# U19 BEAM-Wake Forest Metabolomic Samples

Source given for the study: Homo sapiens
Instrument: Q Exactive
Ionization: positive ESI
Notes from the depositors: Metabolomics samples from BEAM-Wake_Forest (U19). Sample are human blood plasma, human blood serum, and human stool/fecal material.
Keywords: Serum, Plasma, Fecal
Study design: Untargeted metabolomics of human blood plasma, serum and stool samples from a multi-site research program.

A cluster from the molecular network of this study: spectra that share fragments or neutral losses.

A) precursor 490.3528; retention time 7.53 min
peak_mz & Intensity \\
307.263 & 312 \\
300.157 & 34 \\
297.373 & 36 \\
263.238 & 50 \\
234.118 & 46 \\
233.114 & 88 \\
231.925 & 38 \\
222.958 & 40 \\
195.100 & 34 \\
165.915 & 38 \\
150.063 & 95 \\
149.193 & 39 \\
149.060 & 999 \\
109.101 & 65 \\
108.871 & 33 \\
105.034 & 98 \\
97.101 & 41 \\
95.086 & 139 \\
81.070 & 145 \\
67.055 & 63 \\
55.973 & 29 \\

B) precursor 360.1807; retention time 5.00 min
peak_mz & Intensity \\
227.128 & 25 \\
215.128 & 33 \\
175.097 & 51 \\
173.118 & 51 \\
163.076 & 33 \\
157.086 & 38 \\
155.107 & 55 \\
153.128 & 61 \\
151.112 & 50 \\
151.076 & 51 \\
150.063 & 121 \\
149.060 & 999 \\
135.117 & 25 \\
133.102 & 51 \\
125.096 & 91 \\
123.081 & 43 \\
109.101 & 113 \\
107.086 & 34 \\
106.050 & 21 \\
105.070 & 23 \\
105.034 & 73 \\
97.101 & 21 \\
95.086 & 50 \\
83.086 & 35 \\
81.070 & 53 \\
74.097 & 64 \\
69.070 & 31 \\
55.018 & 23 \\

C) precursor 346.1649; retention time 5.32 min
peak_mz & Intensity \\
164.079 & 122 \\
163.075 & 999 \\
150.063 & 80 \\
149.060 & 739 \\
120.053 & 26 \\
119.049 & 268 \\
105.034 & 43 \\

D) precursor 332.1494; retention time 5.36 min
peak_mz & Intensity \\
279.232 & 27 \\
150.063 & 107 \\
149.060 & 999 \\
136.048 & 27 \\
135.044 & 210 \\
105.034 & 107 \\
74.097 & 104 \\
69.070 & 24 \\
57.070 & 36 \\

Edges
C = D +CH2 (14.015)
B = D +C2H4 (28.031)
A = C +C10H24 (144.188)

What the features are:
D: C18H18O5, seen as [M+NH4]+; assigned to Diethylene glycol dibenzoate, O=C(OCCOCCOC(=O)c1ccccc1)c1ccccc1.
C: The ion is C19H24NO5+. Class: Benzene and substituted derivatives.
B: Tentative composition C20H26NO5+.
A: Likely formula C29H44O5 ([M+NH4]+, ion C29H48NO5+).
